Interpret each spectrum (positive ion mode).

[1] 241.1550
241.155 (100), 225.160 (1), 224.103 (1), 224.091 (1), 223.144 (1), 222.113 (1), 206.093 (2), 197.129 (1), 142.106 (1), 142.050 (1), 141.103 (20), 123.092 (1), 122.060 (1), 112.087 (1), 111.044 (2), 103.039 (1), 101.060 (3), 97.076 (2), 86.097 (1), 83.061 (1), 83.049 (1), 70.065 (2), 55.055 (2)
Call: The ion is C12H21N2O3+. Confidence 0.99. Retention 0.6 min.
Fragment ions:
  m/z 55.055 C4H7+
  m/z 70.065 C4H8N+
  m/z 83.049 C5H7O+
  m/z 83.061 C4H7N2+
  m/z 97.076 C5H9N2+
  m/z 101.060 C5H9O2+
  m/z 111.044 C6H7O2+
  m/z 141.103 C7H13N2O+
  m/z 142.050 C6H8NO3+ (C6H13N lost)
  m/z 223.144 C12H19N2O2+ (H2O lost)
  m/z 241.155 C12H21N2O3+ (precursor)

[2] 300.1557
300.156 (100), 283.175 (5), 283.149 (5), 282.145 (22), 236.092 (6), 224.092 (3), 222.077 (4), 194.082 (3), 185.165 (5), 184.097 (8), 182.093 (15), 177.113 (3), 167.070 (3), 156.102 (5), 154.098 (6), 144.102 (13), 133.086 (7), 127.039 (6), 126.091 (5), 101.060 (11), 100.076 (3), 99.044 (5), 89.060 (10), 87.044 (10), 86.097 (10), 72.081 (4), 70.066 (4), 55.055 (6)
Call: Ion formula probably C13H22N3O5+. Confidence 0.77. Retention 0.7 min.
Fragment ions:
  m/z 55.055 C4H7+
  m/z 70.066 C4H8N+
  m/z 72.081 C4H10N+
  m/z 86.097 C5H12N+
  m/z 87.044 C4H7O2+
  m/z 89.060 C4H9O2+
  m/z 99.044 C5H7O2+
  m/z 100.076 C5H10NO+
  m/z 101.060 C5H9O2+
  m/z 126.091 C7H12NO+
  m/z 127.039 C6H7O3+
  m/z 133.086 C6H13O3+
  m/z 144.102 C7H14NO2+
  m/z 154.098 C7H12N3O+
  m/z 156.102 C8H14NO2+
  m/z 167.070 C9H11O3+
  m/z 177.113 C8H17O4+
  m/z 182.093 C8H12N3O2+
  m/z 184.097 C9H14NO3+
  m/z 185.165 C10H21N2O+
  m/z 194.082 C10H12NO3+
  m/z 222.077 C11H12NO4+ (C2H10N2O lost)
  m/z 224.092 C11H14NO4+ (C2H8N2O lost)
  m/z 236.092 C12H14NO4+ (CH8N2O lost)
  m/z 282.145 C13H20N3O4+ (H2O lost)
  m/z 300.156 C13H22N3O5+ (precursor)

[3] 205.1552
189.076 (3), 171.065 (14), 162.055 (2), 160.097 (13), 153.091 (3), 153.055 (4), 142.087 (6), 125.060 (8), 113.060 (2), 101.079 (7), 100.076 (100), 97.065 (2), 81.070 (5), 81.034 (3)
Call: The ion is C9H21N2O3+. Confidence 0.98. Retention 0.6 min.
Fragment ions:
  m/z 81.070 C6H9+
  m/z 100.076 C5H10NO+
  m/z 142.087 C7H12NO2+ (C2H9NO lost)
  m/z 160.097 C7H14NO3+ (C2H7N lost)

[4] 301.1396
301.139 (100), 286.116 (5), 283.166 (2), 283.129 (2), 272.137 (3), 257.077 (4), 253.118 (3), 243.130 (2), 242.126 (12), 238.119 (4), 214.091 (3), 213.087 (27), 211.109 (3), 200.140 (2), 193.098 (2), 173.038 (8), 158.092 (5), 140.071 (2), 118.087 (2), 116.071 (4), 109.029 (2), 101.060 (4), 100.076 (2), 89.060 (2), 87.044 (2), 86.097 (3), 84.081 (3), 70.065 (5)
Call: Likely formula C13H20N2O6 ([M+H]+, ion C13H21N2O6+). Likely class: Carboxylic acids and derivatives. Confidence 0.95. Retention 0.5 min.
Fragment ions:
  m/z 70.065 C4H8N+
  m/z 84.081 C5H10N+
  m/z 86.097 C5H12N+
  m/z 87.044 C4H7O2+
  m/z 89.060 C4H9O2+
  m/z 100.076 C5H10NO+
  m/z 101.060 C5H9O2+
  m/z 109.029 C6H5O2+
  m/z 116.071 C5H10NO2+
  m/z 118.087 C5H12NO2+
  m/z 140.071 C7H10NO2+
  m/z 193.098 C10H13N2O2+
  m/z 211.109 C10H15N2O3+ (C3H6O3 lost)
  m/z 213.087 C9H13N2O4+ (C4H8O2 lost)
  m/z 242.126 C11H18N2O4+•
  m/z 253.118 C12H17N2O4+ (CH4O2 lost)
  m/z 257.077 C10H13N2O6+ (C3H8 lost)
  m/z 283.129 C13H19N2O5+ (H2O lost)
  m/z 286.116 C12H18N2O6+•
  m/z 301.139 C13H21N2O6+ (precursor)

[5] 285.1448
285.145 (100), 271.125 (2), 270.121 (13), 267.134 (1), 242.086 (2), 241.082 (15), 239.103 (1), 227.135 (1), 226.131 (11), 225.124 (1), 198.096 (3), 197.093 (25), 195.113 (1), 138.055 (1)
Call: [M+H]+ of Palythene (C13H20N2O5); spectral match. O=C(O)CN=C1CC(O)(CO)CC(NC=CC)=C1OC Could also be CCC=NC1=C(OC)C(=NCC(=O)O)CC(O)(CO)C1. Compound class: Carboxylic acids and derivatives. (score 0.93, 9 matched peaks). Retention 0.5 min.
Fragment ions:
  m/z 138.055 C7H8NO2+
  m/z 195.113 C10H15N2O2+ (C3H6O3 lost)
  m/z 197.093 C9H13N2O3+ (C4H8O2 lost)
  m/z 226.131 C11H18N2O3+•
  m/z 239.103 C11H15N2O4+ (C2H6O lost)
  m/z 241.082 C10H13N2O5+ (C3H8 lost)
  m/z 267.134 C13H19N2O4+ (H2O lost)
  m/z 270.121 C12H18N2O5+•
  m/z 285.145 C13H21N2O5+ (precursor)

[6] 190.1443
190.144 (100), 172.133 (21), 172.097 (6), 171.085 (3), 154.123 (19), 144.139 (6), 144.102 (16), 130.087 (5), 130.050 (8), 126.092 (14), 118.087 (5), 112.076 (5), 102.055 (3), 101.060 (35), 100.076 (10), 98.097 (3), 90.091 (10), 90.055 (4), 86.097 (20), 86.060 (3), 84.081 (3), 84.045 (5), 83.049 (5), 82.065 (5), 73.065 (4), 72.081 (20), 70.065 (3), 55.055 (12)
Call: Likely formula C9H19NO3 ([M+H]+, ion C9H20NO3+). Confidence 0.98. Retention 0.4 min.
Fragment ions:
  m/z 55.055 C4H7+
  m/z 70.065 C4H8N+
  m/z 72.081 C4H10N+
  m/z 73.065 C4H9O+
  m/z 82.065 C5H8N+
  m/z 83.049 C5H7O+
  m/z 84.045 C4H6NO+
  m/z 84.081 C5H10N+
  m/z 86.060 C4H8NO+
  m/z 86.097 C5H12N+
  m/z 90.055 C3H8NO2+
  m/z 90.091 C4H12NO+
  m/z 98.097 C6H12N+ (C3H8O3 lost)
  m/z 100.076 C5H10NO+ (C4H10O2 lost)
  m/z 101.060 C5H9O2+ (C4H11NO lost)
  m/z 102.055 C4H8NO2+ (C5H12O lost)
  m/z 112.076 C6H10NO+ (C3H10O2 lost)
  m/z 118.087 C5H12NO2+ (C4H8O lost)
  m/z 126.092 C7H12NO+ (C2H8O2 lost)
  m/z 130.087 C6H12NO2+ (C3H8O lost)
  m/z 144.102 C7H14NO2+ (C2H6O lost)
  m/z 144.139 C8H18NO+ (CH2O2 lost)
  m/z 154.123 C9H16NO+ (2 H2O lost)
  m/z 172.133 C9H18NO2+ (H2O lost)
  m/z 190.144 C9H20NO3+ (precursor)
Candidates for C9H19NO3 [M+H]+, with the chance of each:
  CC(O)C(C)NCCCCC(=O)O (in silico) (0.08)
  5-(4-hydroxybutylamino)pentanoic acid, O=C(O)CCCCNCCCCO (0.07)
  other (0.85)

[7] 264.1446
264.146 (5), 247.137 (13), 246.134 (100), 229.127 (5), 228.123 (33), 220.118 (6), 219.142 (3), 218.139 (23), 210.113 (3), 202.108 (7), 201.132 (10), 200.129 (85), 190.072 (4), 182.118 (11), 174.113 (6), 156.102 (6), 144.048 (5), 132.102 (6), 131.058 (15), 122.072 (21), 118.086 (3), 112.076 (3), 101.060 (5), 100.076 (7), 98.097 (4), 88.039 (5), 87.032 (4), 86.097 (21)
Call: Likely formula C11H21NO6 ([M+H]+, ion C11H22NO6+). Confidence 0.96. Retention 0.5 min.
Fragment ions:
  m/z 86.097 C5H12N+
  m/z 88.039 C3H6NO2+
  m/z 100.076 C5H10NO+
  m/z 101.060 C5H9O2+
  m/z 132.102 C6H14NO2+
  m/z 156.102 C8H14NO2+
  m/z 174.113 C8H16NO3+ (C3H6O3 lost)
  m/z 182.118 C10H16NO2+ (CH6O4 lost)
  m/z 190.072 C7H12NO5+ (C4H10O lost)
  m/z 200.129 C10H18NO3+ (CH2O2 + H2O lost)
  m/z 202.108 C9H16NO4+ (C2H6O2 lost)
  m/z 218.139 C10H20NO4+ (CH2O2 lost)
  m/z 220.118 C9H18NO5+ (C2H4O lost)
  m/z 228.123 C11H18NO4+ (2 H2O lost)
  m/z 246.134 C11H20NO5+ (H2O lost)
  m/z 264.146 C11H22NO6+ (precursor)
Candidates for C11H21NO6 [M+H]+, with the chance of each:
  CC(C)CC(NCC(=O)C(O)C(O)CO)C(=O)O (0.19)
  CC(C)CC(NCC1(O)OCC(O)C1O)C(=O)O (in silico) (0.11)
  CCC(C)C(NCC(=O)C(O)C(O)CO)C(=O)O (0.04)
  other (0.66)

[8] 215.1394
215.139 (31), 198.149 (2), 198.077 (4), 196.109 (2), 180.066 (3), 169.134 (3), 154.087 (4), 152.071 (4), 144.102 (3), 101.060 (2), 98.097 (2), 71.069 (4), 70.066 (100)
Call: Likely formula C10H18N2O3 ([M+H]+, ion C10H19N2O3+). Likely class: Carboxylic acids and derivatives. Confidence 0.96. Retention 0.4 min.
Fragment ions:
  m/z 70.066 C4H8N+
  m/z 154.087 C8H12NO2+ (C2H7NO lost)
  m/z 215.139 C10H19N2O3+ (precursor)
Candidates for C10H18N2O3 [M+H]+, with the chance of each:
  H-Pro-Val-OH, CC(C)C(NC(=O)C1CCCN1)C(=O)O (0.16)
  other (0.84)

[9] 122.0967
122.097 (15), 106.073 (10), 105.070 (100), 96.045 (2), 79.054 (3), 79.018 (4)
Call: The ion is C8H12N+. Likely class: Benzene and substituted derivatives. Confidence 1.00. Retention 0.8 min.
Fragment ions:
  m/z 105.070 C8H9+ (NH3 lost)
  m/z 122.097 C8H12N+ (precursor)

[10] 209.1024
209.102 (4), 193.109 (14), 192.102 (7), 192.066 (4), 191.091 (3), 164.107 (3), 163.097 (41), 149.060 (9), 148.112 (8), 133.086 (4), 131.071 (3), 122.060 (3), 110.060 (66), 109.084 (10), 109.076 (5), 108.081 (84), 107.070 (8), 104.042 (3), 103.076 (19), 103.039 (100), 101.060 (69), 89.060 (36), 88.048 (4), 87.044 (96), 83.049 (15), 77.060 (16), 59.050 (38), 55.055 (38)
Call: The ion is C8H17O6+. Confidence 0.97. Retention 0.6 min.
Fragment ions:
  m/z 55.055 C4H7+
  m/z 59.050 C3H7O+
  m/z 77.060 C3H9O2+
  m/z 83.049 C5H7O+
  m/z 87.044 C4H7O2+
  m/z 89.060 C4H9O2+
  m/z 101.060 C5H9O2+
  m/z 103.039 C4H7O3+
  m/z 103.076 C5H11O2+
  m/z 107.070 C4H11O3+
  m/z 133.086 C6H13O3+ (C2H4O3 lost)
  m/z 163.097 C7H15O4+ (CH2O2 lost)
  m/z 209.102 C8H17O6+ (precursor)

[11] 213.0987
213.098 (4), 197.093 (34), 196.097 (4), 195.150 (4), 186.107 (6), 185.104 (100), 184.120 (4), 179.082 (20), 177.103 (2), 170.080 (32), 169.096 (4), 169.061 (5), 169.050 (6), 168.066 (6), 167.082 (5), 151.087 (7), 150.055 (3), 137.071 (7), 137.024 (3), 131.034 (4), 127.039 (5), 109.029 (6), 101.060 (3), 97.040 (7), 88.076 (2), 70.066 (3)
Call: Likely formula C8H12N4O3 ([M+H]+, ion C8H13N4O3+). Confidence 0.90. Retention 0.7 min.
Fragment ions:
  m/z 97.040 C4H5N2O+
  m/z 109.029 C6H5O2+
  m/z 127.039 C6H7O3+ (C2H6N4 lost)
  m/z 137.071 C7H9N2O+ (CH4N2O2 lost)
  m/z 169.061 C7H9N2O3+ (CH4N2 lost)
  m/z 170.080 C6H10N4O2+•
  m/z 185.104 C7H13N4O2+ (CO lost)
  m/z 213.098 C8H13N4O3+ (precursor)
Candidates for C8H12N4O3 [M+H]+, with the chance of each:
  CN(C=O)c1c(N)n(C)c(=O)n(C)c1=O (0.48)
  other (0.52)

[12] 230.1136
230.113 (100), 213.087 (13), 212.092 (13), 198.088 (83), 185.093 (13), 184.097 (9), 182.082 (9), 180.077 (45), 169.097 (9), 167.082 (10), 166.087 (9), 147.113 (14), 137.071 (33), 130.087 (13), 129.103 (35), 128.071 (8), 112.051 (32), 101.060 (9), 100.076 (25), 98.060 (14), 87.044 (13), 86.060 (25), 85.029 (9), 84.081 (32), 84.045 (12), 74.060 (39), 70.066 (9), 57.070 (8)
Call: Likely formula C9H15N3O4 ([M+H]+, ion C9H16N3O4+). Confidence 0.80. Retention 0.6 min.
Fragment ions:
  m/z 57.070 C4H9+
  m/z 70.066 C4H8N+
  m/z 74.060 C3H8NO+
  m/z 84.045 C4H6NO+
  m/z 84.081 C5H10N+
  m/z 85.029 C4H5O2+
  m/z 86.060 C4H8NO+
  m/z 87.044 C4H7O2+
  m/z 98.060 C5H8NO+
  m/z 100.076 C5H10NO+
  m/z 101.060 C5H9O2+
  m/z 112.051 C4H6N3O+
  m/z 128.071 C6H10NO2+
  m/z 129.103 C6H13N2O+
  m/z 130.087 C6H12NO2+
  m/z 137.071 C7H9N2O+ (C2H7NO3 lost)
  m/z 147.113 C6H15N2O2+ (C3HNO2 lost)
  m/z 167.082 C8H11N2O2+ (CH5NO2 lost)
  m/z 169.097 C8H13N2O2+ (CH3NO2 lost)
  m/z 180.077 C8H10N3O2+ (CH6O2 lost)
  m/z 185.093 C8H13N2O3+ (CH3NO lost)
  m/z 198.088 C8H12N3O3+ (CH4O lost)
  m/z 213.087 C9H13N2O4+ (NH3 lost)
  m/z 230.113 C9H16N3O4+ (precursor)

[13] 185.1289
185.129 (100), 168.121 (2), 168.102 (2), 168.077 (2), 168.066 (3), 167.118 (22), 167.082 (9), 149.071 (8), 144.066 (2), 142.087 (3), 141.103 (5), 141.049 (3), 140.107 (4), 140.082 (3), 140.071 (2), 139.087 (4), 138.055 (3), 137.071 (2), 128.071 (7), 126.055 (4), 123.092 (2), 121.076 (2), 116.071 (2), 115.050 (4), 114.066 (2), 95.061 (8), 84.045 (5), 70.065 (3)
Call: The ion is C9H17N2O2+. Confidence 0.95. Retention 0.4 min.
Fragment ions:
  m/z 70.065 C4H8N+
  m/z 84.045 C4H6NO+
  m/z 95.061 C5H7N2+ (C4H10O2 lost)
  m/z 115.050 C4H7N2O2+ (C5H10 lost)
  m/z 116.071 C5H10NO2+ (C4H7N lost)
  m/z 121.076 C7H9N2+ (C2H8O2 lost)
  m/z 123.092 C7H11N2+ (C2H6O2 lost)
  m/z 126.055 C6H8NO2+ (C3H9N lost)
  m/z 128.071 C6H10NO2+ (C3H7N lost)
  m/z 137.071 C7H9N2O+ (C2H8O lost)
  m/z 139.087 C7H11N2O+ (C2H6O lost)
  m/z 140.071 C7H10NO2+ (C2H7N lost)
  m/z 140.107 C8H14NO+ (CH3NO lost)
  m/z 141.103 C7H13N2O+ (C2H4O lost)
  m/z 142.087 C7H12NO2+ (C2H5N lost)
  m/z 167.118 C9H15N2O+ (H2O lost)
  m/z 168.102 C9H14NO2+ (NH3 lost)
  m/z 185.129 C9H17N2O2+ (precursor)

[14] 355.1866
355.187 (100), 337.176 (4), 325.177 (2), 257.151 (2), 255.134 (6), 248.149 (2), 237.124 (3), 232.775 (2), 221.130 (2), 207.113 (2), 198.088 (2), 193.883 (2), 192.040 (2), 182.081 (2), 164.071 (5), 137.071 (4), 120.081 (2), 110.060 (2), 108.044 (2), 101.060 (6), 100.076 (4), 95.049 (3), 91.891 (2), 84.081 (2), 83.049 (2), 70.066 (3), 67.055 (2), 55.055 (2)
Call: Likely formula C17H26N2O6 ([M+H]+, ion C17H27N2O6+). Confidence 0.82. Retention 0.7 min.
Fragment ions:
  m/z 55.055 C4H7+
  m/z 67.055 C5H7+
  m/z 70.066 C4H8N+
  m/z 83.049 C5H7O+
  m/z 84.081 C5H10N+
  m/z 95.049 C6H7O+
  m/z 100.076 C5H10NO+
  m/z 101.060 C5H9O2+
  m/z 108.044 C6H6NO+
  m/z 110.060 C6H8NO+
  m/z 120.081 C8H10N+
  m/z 137.071 C7H9N2O+
  m/z 164.071 C9H10NO2+
  m/z 182.081 C9H12NO3+
  m/z 207.113 C11H15N2O2+
  m/z 221.130 C12H17N2O2+
  m/z 237.124 C12H17N2O3+
  m/z 248.149 C11H22NO5+
  m/z 255.134 C12H19N2O4+
  m/z 257.151 C12H21N2O4+ (C5H6O2 lost)
  m/z 325.177 C16H25N2O5+ (CH2O lost)
  m/z 337.176 C17H25N2O5+ (H2O lost)
  m/z 355.187 C17H27N2O6+ (precursor)
Candidates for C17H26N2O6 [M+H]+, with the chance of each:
  CC(C)(C)OC(=O)N1CCN(C(=O)C2C3CCC(O3)C2C(=O)O)CC1 (0.38)
  CC(C)CC1C(=O)N2CCCC2C2(O)OC(C(=O)O)(C(C)C)C(=O)N12 (0.07)
  C=CC1OCC(C(=O)N2CCN(C(=O)OC(C)(C)C)CC2)C1C(=O)O (0.05)
  other (0.50)

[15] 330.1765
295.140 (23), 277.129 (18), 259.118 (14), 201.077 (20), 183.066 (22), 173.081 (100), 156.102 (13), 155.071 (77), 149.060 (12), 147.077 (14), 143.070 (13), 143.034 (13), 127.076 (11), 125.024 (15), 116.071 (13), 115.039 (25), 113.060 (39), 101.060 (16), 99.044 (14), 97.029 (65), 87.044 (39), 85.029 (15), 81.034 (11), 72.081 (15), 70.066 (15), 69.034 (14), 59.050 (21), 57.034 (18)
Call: Likely formula C12H24O9 ([M+NH4]+, ion C12H28NO9+). Confidence 0.94. Retention 0.4 min.
Fragment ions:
  m/z 57.034 C3H5O+
  m/z 59.050 C3H7O+
  m/z 69.034 C4H5O+
  m/z 81.034 C5H5O+
  m/z 85.029 C4H5O2+
  m/z 87.044 C4H7O2+
  m/z 97.029 C5H5O2+
  m/z 99.044 C5H7O2+
  m/z 101.060 C5H9O2+
  m/z 113.060 C6H9O2+
  m/z 115.039 C5H7O3+
  m/z 125.024 C6H5O3+
  m/z 127.076 C7H11O2+
  m/z 143.034 C6H7O4+
  m/z 143.070 C7H11O3+
  m/z 149.060 C9H9O2+
  m/z 155.071 C8H11O3+
  m/z 156.102 C8H14NO2+
  m/z 173.081 C8H13O4+
  m/z 183.066 C9H11O4+
  m/z 201.077 C9H13O5+
  m/z 259.118 C12H19O6+ (H9NO3 lost)
  m/z 277.129 C12H21O7+ (2 H2O + NH3 lost)
  m/z 295.140 C12H23O8+ (H2O + NH3 lost)

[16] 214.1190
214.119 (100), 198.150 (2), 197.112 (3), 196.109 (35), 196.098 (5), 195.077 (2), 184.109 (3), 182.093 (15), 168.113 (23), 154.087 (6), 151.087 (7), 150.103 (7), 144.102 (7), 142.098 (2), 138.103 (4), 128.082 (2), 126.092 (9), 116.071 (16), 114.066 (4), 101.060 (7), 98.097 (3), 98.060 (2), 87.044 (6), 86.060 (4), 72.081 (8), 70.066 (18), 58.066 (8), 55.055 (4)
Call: Likely formula C9H15N3O3 ([M+H]+, ion C9H16N3O3+). Confidence 0.84. Retention 0.5 min.
Fragment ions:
  m/z 55.055 C4H7+
  m/z 58.066 C3H8N+
  m/z 70.066 C4H8N+
  m/z 72.081 C4H10N+
  m/z 86.060 C4H8NO+
  m/z 87.044 C4H7O2+
  m/z 98.060 C5H8NO+
  m/z 98.097 C6H12N+
  m/z 101.060 C5H9O2+
  m/z 114.066 C4H8N3O+
  m/z 116.071 C5H10NO2+ (C4H6N2O lost)
  m/z 126.092 C7H12NO+ (C2H4N2O2 lost)
  m/z 128.082 C5H10N3O+ (C4H6O2 lost)
  m/z 138.103 C7H12N3+ (C2H4O3 lost)
  m/z 142.098 C6H12N3O+ (C3H4O2 lost)
  m/z 144.102 C7H14NO2+ (C2H2N2O lost)
  m/z 150.103 C8H12N3+ (CH2O2 + H2O lost)
  m/z 151.087 C8H11N2O+ (CH5NO2 lost)
  m/z 154.087 C8H12NO2+ (CH4N2O lost)
  m/z 168.113 C8H14N3O+ (CH2O2 lost)
  m/z 182.093 C8H12N3O2+ (CH4O lost)
  m/z 184.109 C8H14N3O2+ (CH2O lost)
  m/z 196.109 C9H14N3O2+ (H2O lost)
  m/z 214.119 C9H16N3O3+ (precursor)
Candidates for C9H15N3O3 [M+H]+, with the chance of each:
  CC(C)C(NC(=O)C=CC(=N)N)C(=O)O (in silico) (0.08)
  CC(CO)NC(Cc1cnc[nH]1)C(=O)O (0.03)
  other (0.89)

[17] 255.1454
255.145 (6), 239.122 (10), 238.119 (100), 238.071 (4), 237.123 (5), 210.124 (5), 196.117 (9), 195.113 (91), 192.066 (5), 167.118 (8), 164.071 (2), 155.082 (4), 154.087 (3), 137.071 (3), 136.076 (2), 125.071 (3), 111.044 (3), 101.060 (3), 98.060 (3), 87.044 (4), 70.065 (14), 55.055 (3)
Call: The ion is C11H19N4O3+. Confidence 0.96. Retention 0.5 min.
Fragment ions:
  m/z 70.065 C4H8N+
  m/z 167.118 C9H15N2O+ (C2H4N2O2 lost)
  m/z 195.113 C10H15N2O2+ (CH4N2O lost)
  m/z 210.124 C10H16N3O2+ (CH3NO lost)
  m/z 238.119 C11H16N3O3+ (NH3 lost)
  m/z 255.145 C11H19N4O3+ (precursor)

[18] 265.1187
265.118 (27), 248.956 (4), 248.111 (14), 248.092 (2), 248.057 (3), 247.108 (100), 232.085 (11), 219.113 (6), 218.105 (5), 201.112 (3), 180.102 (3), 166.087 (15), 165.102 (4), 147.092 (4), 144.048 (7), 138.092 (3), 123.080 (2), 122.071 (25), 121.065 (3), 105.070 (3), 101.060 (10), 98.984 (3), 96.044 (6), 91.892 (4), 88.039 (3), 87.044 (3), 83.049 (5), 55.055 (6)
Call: Likely formula C13H16N2O4 ([M+H]+, ion C13H17N2O4+). Confidence 0.75. Retention 0.8 min.
Fragment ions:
  m/z 55.055 C4H7+
  m/z 83.049 C5H7O+
  m/z 96.044 C5H6NO+
  m/z 101.060 C5H9O2+
  m/z 147.092 C9H11N2+
  m/z 165.102 C9H13N2O+
  m/z 166.087 C9H12NO2+ (C4H5NO2 lost)
  m/z 219.113 C12H15N2O2+ (CH2O2 lost)
  m/z 232.085 C12H12N2O3+•
  m/z 247.108 C13H15N2O3+ (H2O lost)
  m/z 265.118 C13H17N2O4+ (precursor)
Candidates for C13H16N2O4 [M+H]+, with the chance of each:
  COc1cc2c(cc1O)NC(O)C1CCCN1C2=O (0.19)
  Cc1c(CO)c2c(n1C)C(=O)C=C(NCCO)C2=O (0.05)
  other (0.76)

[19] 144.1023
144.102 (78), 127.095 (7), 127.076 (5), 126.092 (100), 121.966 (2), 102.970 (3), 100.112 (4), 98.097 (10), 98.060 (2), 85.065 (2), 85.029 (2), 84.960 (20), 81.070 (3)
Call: The ion is C7H14NO2+. Confidence 0.97. Retention 0.6 min.
Fragment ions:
  m/z 98.097 C6H12N+ (CH2O2 lost)
  m/z 126.092 C7H12NO+ (H2O lost)
  m/z 127.076 C7H11O2+ (NH3 lost)
  m/z 144.102 C7H14NO2+ (precursor)

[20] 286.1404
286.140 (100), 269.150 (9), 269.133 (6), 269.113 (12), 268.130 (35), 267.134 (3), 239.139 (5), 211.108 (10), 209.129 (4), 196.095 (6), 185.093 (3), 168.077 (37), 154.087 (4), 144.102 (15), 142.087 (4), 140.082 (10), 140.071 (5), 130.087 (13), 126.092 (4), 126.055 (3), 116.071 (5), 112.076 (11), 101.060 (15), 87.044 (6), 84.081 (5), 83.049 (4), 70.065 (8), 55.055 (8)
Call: The ion is C12H20N3O5+. Confidence 0.97. Retention 0.4 min.
Fragment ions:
  m/z 55.055 C4H7+
  m/z 70.065 C4H8N+
  m/z 83.049 C5H7O+
  m/z 84.081 C5H10N+
  m/z 87.044 C4H7O2+
  m/z 101.060 C5H9O2+
  m/z 112.076 C6H10NO+
  m/z 116.071 C5H10NO2+
  m/z 126.055 C6H8NO2+
  m/z 126.092 C7H12NO+
  m/z 130.087 C6H12NO2+
  m/z 140.071 C7H10NO2+
  m/z 140.082 C6H10N3O+
  m/z 142.087 C7H12NO2+
  m/z 144.102 C7H14NO2+
  m/z 154.087 C8H12NO2+
  m/z 168.077 C7H10N3O2+
  m/z 185.093 C8H13N2O3+
  m/z 209.129 C11H17N2O2+ (CH3NO3 lost)
  m/z 211.108 C10H15N2O3+ (C2H5NO2 lost)
  m/z 268.130 C12H18N3O4+ (H2O lost)
  m/z 269.113 C12H17N2O5+ (NH3 lost)
  m/z 286.140 C12H20N3O5+ (precursor)

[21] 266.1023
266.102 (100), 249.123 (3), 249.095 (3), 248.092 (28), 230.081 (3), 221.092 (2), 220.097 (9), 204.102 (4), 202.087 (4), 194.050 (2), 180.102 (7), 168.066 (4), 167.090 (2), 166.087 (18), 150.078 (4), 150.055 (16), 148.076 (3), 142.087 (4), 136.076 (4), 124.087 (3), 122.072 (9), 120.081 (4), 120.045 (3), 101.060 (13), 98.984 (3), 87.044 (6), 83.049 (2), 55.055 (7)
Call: Likely formula C13H15NO5 ([M+H]+, ion C13H16NO5+). Confidence 0.90. Retention 0.6 min.
Fragment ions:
  m/z 55.055 C4H7+
  m/z 83.049 C5H7O+
  m/z 87.044 C4H7O2+
  m/z 101.060 C5H9O2+
  m/z 120.045 C7H6NO+
  m/z 120.081 C8H10N+
  m/z 136.076 C8H10NO+
  m/z 142.087 C7H12NO2+
  m/z 148.076 C9H10NO+
  m/z 150.055 C8H8NO2+
  m/z 166.087 C9H12NO2+
  m/z 168.066 C8H10NO3+ (C5H6O2 lost)
  m/z 180.102 C10H14NO2+ (C3H2O3 lost)
  m/z 202.087 C12H12NO2+ (CH2O2 + H2O lost)
  m/z 204.102 C12H14NO2+ (CH2O3 lost)
  m/z 220.097 C12H14NO3+ (CH2O2 lost)
  m/z 230.081 C13H12NO3+ (2 H2O lost)
  m/z 248.092 C13H14NO4+ (H2O lost)
  m/z 266.102 C13H16NO5+ (precursor)

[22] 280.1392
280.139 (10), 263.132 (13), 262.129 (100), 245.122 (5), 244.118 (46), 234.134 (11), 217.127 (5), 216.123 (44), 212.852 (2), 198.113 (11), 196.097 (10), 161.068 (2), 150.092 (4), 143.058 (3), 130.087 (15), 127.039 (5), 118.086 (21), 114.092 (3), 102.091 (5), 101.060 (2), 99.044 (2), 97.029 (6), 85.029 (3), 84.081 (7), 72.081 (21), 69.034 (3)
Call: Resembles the [M+H]+ spectrum of a known compound (CC(C)CC(NC(C=O)C(O)C(O)C(O)CO)C(=O)O, m/z 294.1547); the precursor differs by -CH2. (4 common, 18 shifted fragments) So [M+H]+ of C11H21NO7. Most simply one CH2 fewer (demethylated form or lower homolog), position undetermined. The formula is firmer than the structure. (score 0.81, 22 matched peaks). Retention 0.3 min.
Fragment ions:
  m/z 72.081 C4H10N+
  m/z 85.029 C4H5O2+
  m/z 97.029 C5H5O2+
  m/z 99.044 C5H7O2+
  m/z 114.092 C6H12NO+
  m/z 118.086 C5H12NO2+
  m/z 127.039 C6H7O3+
  m/z 150.092 C9H12NO+
  m/z 196.097 C10H14NO3+ (CH8O4 lost)
  m/z 198.113 C10H16NO3+ (CH6O4 lost)
  m/z 216.123 C10H18NO4+ (CH2O2 + H2O lost)
  m/z 234.134 C10H20NO5+ (CH2O2 lost)
  m/z 244.118 C11H18NO5+ (2 H2O lost)
  m/z 262.129 C11H20NO6+ (H2O lost)
  m/z 280.139 C11H22NO7+ (precursor)

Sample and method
Species: Homo sapiens
MS platform: Q Exactive
Study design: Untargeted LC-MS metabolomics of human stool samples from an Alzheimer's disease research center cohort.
Material: stool
Study: U19 Stanford ADRC Samples
Tags: metabolomics, stool samples
